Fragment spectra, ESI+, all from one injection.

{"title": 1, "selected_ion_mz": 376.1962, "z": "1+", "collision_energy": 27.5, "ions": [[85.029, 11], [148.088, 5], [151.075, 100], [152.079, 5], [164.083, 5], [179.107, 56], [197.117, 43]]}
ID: Level 3: related to the [M+NH4]+ ion of Dihydroconiferin, COc1cc(CCCO)ccc1OC1OC(CO)C(O)C(O)C1O, with +CH2 (+14.0157 Da). (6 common, 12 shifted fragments) Formula C17H26O8, [M+NH4]+. Most simply one more CH2 (methylated form or homolog), position undetermined. Treat the relationship as a lead only.
Peak assignments: 85.029 C4H5O2+; 151.075 C9H11O2+; 179.107 C11H15O2+ (loss of C6H15NO6); 197.117 C11H17O3+ (loss of C6H13NO5)

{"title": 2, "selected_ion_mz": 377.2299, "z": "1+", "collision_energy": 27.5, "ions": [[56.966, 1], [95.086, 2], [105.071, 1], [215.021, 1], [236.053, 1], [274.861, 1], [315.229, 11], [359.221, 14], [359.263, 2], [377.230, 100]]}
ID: Composition C20H34NaO5+; not identified further. Estimated probability 0.98.
Peak assignments: 95.086 C7H11+; 105.071 C8H9+; 315.229 C19H32NaO2+ (loss of CH2O3); 359.221 C20H32NaO4+ (loss of H2O); 377.230 C20H34NaO5+ precursor

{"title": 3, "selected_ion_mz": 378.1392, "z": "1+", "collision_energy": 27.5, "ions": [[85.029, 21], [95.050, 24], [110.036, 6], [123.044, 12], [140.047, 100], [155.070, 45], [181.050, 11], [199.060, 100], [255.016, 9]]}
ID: [M+NH4]+ of C15H20O10: Glucosyringic acid, COc1cc(C(=O)O)cc(OC)c1OC1OC(CO)C(O)C(O)C1O, or an isomer much like it. Estimated probability 0.92.
Chance of each structure for C15H20O10 [M+NH4]+: 39% Glucosyringic acid, COc1cc(C(=O)O)cc(OC)c1OC1OC(CO)C(O)C(O)C1O; 12% Benzoic acid + 1O, 2MeO, O-Hex, COc1cc(C(=O)OC2OC(CO)C(O)C(O)C2O)cc(OC)c1O; 49% not listed
Peak assignments: 85.029 C4H5O2+; 95.050 C6H7O+; 123.044 C7H7O2+; 140.047 C7H8O3+•; 155.070 C8H11O3+; 181.050 C9H9O4+ (loss of C6H15NO6); 199.060 C9H11O5+ (loss of C6H13NO5)

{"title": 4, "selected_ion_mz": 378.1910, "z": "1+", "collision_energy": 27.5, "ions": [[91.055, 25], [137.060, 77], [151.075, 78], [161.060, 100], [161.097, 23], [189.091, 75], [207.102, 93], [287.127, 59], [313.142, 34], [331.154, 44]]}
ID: C20H28NO6+; most likely C20H24O6 as [M+NH4]+. No structure assigned. Estimated probability 0.98.
Peak assignments: 91.055 C7H7+; 137.060 C8H9O2+; 151.075 C9H11O2+; 161.060 C10H9O2+; 161.097 C11H13O+; 189.091 C12H13O2+ (loss of C8H15NO4); 207.102 C12H15O3+ (loss of C8H13NO3); 287.127 C17H19O4+ (loss of C3H9NO2); 331.154 C19H23O5+ (loss of CH5NO)

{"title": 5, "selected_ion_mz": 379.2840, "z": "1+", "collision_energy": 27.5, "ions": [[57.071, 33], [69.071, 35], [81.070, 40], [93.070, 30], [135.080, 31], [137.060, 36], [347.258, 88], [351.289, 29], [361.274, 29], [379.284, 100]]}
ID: Composition C23H39O4+; not identified further. Estimated probability 0.99.
Peak assignments: 57.071 C4H9+; 69.071 C5H9+; 81.070 C6H9+; 93.070 C7H9+; 135.080 C9H11O+; 137.060 C8H9O2+; 347.258 C22H35O3+ (loss of CH4O); 351.289 C22H39O3+ (loss of CO); 361.274 C23H37O3+ (loss of H2O); 379.284 C23H39O4+ precursor

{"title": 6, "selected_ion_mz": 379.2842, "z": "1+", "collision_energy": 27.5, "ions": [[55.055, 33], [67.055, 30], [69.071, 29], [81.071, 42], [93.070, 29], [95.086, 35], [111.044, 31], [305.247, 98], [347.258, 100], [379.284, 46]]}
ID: Composition C23H39O4+; not identified further. Estimated probability 0.99.
Peak assignments: 55.055 C4H7+; 67.055 C5H7+; 69.071 C5H9+; 81.071 C6H9+; 93.070 C7H9+; 95.086 C7H11+; 111.044 C6H7O2+; 305.247 C20H33O2+ (loss of C3H6O2); 347.258 C22H35O3+ (loss of CH4O); 379.284 C23H39O4+ precursor

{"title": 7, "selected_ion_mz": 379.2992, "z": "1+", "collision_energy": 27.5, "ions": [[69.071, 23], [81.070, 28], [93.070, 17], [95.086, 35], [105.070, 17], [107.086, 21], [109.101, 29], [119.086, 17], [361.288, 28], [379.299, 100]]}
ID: Composition C27H39O+; not identified further. Estimated probability 1.00.
Peak assignments: 69.071 C5H9+; 81.070 C6H9+; 93.070 C7H9+; 95.086 C7H11+; 105.070 C8H9+; 107.086 C8H11+; 109.101 C8H13+; 119.086 C9H11+; 361.288 C27H37+ (loss of H2O); 379.299 C27H39O+ precursor

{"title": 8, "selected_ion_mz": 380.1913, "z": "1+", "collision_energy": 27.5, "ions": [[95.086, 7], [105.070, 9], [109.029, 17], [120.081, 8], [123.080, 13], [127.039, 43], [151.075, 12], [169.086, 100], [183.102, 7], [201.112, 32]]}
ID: C16H30NO9+; most likely C16H26O9 as [M+NH4]+. No structure assigned. Estimated probability 0.97.
Peak assignments: 95.086 C7H11+; 105.070 C8H9+; 109.029 C6H5O2+; 123.080 C8H11O+; 127.039 C6H7O3+; 151.075 C9H11O2+; 169.086 C9H13O3+; 183.102 C10H15O3+ (loss of C6H15NO6); 201.112 C10H17O4+ (loss of C6H13NO5)

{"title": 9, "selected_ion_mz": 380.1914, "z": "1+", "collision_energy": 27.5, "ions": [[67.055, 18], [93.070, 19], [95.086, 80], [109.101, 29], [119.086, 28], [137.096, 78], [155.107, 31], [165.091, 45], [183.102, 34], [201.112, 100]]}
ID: Level 3: related to the [M+NH4]+ ion of Deoxyloganic acid (Not validated), CC1CCC2C(C(=O)O)=COC(OC3OC(CO)C(O)C(O)C3O)C12, with +H2 (+2.0157 Da). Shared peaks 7, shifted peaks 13. Formula C16H26O9, [M+NH4]+. The scaffold is a hypothesis.
Peak assignments: 67.055 C5H7+; 93.070 C7H9+; 95.086 C7H11+; 109.101 C8H13+; 119.086 C9H11+; 137.096 C9H13O+; 155.107 C9H15O2+; 165.091 C10H13O2+; 183.102 C10H15O3+ (loss of C6H15NO6); 201.112 C10H17O4+ (loss of C6H13NO5)

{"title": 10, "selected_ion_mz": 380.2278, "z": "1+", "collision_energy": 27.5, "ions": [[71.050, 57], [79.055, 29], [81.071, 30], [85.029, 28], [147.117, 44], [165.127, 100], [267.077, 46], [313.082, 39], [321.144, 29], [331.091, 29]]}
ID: C17H34NO8+; most likely C17H30O8 as [M+NH4]+. No structure assigned. Estimated probability 0.97.
Peak assignments: 71.050 C4H7O+; 79.055 C6H7+; 81.071 C6H9+; 85.029 C4H5O2+; 147.117 C11H15+; 165.127 C11H17O+

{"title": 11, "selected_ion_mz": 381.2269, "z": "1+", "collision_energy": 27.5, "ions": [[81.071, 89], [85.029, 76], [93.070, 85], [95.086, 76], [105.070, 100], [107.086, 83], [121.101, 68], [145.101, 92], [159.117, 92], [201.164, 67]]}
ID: Composition C21H33O6+; not identified further. Estimated probability 0.93.
Peak assignments: 81.071 C6H9+; 85.029 C4H5O2+; 93.070 C7H9+; 95.086 C7H11+; 105.070 C8H9+; 107.086 C8H11+; 121.101 C9H13+; 145.101 C11H13+; 159.117 C12H15+; 201.164 C15H21+ (loss of C6H12O6)

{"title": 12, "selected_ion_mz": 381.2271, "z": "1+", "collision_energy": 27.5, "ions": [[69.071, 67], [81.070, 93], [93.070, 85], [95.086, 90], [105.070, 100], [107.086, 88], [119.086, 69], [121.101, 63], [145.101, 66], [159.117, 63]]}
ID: Composition C21H33O6+; not identified further. Estimated probability 0.96.
Peak assignments: 69.071 C5H9+; 81.070 C6H9+; 93.070 C7H9+; 95.086 C7H11+; 105.070 C8H9+; 107.086 C8H11+; 119.086 C9H11+; 121.101 C9H13+; 145.101 C11H13+; 159.117 C12H15+

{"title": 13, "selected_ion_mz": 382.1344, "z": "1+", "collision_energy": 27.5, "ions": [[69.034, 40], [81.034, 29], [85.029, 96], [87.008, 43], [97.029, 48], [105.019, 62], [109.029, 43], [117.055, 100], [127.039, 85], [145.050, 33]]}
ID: Composition C14H24NO11+; not identified further. Estimated probability 0.99.
Peak assignments: 69.034 C4H5O+; 81.034 C5H5O+; 85.029 C4H5O2+; 87.008 C3H3O3+; 97.029 C5H5O2+; 105.019 C3H5O4+; 109.029 C6H5O2+; 117.055 C5H9O3+; 127.039 C6H7O3+; 145.050 C6H9O4+

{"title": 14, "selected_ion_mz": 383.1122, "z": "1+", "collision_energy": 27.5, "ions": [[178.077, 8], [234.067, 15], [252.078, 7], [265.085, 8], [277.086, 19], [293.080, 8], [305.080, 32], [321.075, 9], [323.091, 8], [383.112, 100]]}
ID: C21H19O7+; most likely C21H18O7 as [M+H]+. No structure assigned. Estimated probability 0.81.
Peak assignments: 178.077 C14H10+•; 234.067 C16H10O2+•; 252.078 C16H12O3+•; 265.085 C17H13O3+ (loss of C4H6O4); 277.086 C18H13O3+ (loss of C3H6O4); 293.080 C18H13O4+ (loss of C3H6O3); 305.080 C19H13O4+ (loss of C2H6O3); 321.075 C19H13O5+ (loss of C2H6O2); 323.091 C19H15O5+ (loss of C2H4O2); 383.112 C21H19O7+ precursor

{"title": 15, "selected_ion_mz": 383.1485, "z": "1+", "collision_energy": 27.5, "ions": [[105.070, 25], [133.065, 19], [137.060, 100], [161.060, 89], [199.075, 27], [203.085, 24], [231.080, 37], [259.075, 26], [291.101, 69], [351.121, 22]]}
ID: Composition C22H23O6+; not identified further. Estimated probability 1.00.
Peak assignments: 105.070 C8H9+; 133.065 C9H9O+; 137.060 C8H9O2+; 161.060 C10H9O2+; 199.075 C13H11O2+ (loss of C9H12O4); 203.085 C16H11+ (loss of C6H12O6); 231.080 C17H11O+ (loss of C5H12O5); 291.101 C19H15O3+ (loss of C3H8O3)

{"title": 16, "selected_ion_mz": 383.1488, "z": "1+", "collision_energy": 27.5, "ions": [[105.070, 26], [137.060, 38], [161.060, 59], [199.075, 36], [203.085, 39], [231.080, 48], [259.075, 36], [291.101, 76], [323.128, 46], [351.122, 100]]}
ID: Composition C22H23O6+; not identified further. Estimated probability 1.00.
Peak assignments: 105.070 C8H9+; 137.060 C8H9O2+; 161.060 C10H9O2+; 199.075 C13H11O2+ (loss of C9H12O4); 203.085 C16H11+ (loss of C6H12O6); 231.080 C17H11O+ (loss of C5H12O5); 291.101 C19H15O3+ (loss of C3H8O3); 323.128 C20H19O4+ (loss of C2H4O2); 351.122 C21H19O5+ (loss of CH4O)

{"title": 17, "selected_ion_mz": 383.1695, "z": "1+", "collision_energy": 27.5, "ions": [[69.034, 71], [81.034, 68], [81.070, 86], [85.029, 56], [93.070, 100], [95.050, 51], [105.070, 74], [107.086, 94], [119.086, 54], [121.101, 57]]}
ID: Composition C19H27O8+; not identified further. Estimated probability 0.93.
Peak assignments: 69.034 C4H5O+; 81.034 C5H5O+; 81.070 C6H9+; 85.029 C4H5O2+; 93.070 C7H9+; 95.050 C6H7O+; 105.070 C8H9+; 107.086 C8H11+; 119.086 C9H11+; 121.101 C9H13+

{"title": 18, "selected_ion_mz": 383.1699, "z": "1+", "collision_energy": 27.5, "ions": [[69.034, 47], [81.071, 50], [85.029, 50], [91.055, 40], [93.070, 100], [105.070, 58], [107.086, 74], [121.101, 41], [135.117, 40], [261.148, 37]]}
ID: Composition C19H27O8+; not identified further. Estimated probability 0.93.
Peak assignments: 69.034 C4H5O+; 81.071 C6H9+; 85.029 C4H5O2+; 91.055 C7H7+; 93.070 C7H9+; 105.070 C8H9+; 107.086 C8H11+; 121.101 C9H13+; 135.117 C10H15+; 261.148 C16H21O3+ (loss of C3H6O5)

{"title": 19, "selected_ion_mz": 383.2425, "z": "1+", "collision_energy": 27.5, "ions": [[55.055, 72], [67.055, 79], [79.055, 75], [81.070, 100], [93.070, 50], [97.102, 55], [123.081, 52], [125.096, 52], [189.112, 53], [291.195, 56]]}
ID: Composition C21H35O6+; not identified further. Estimated probability 1.00.
Peak assignments: 55.055 C4H7+; 67.055 C5H7+; 79.055 C6H7+; 81.070 C6H9+; 93.070 C7H9+; 97.102 C7H13+; 123.081 C8H11O+; 125.096 C8H13O+; 189.112 C9H17O4+ (loss of C12H18O2); 291.195 C18H27O3+ (loss of C3H8O3)

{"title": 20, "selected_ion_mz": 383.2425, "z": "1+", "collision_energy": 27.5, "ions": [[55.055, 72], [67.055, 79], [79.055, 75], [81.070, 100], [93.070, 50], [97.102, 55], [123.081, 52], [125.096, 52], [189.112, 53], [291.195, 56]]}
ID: Composition C21H35O6+; not identified further. Estimated probability 1.00.
Peak assignments: 55.055 C4H7+; 67.055 C5H7+; 79.055 C6H7+; 81.070 C6H9+; 93.070 C7H9+; 97.102 C7H13+; 123.081 C8H11O+; 125.096 C8H13O+; 189.112 C9H17O4+ (loss of C12H18O2); 291.195 C18H27O3+ (loss of C3H8O3)

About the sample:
Species named by the depositors: Stachyurus yunnanensis
MS platform: Q Exactive
Title: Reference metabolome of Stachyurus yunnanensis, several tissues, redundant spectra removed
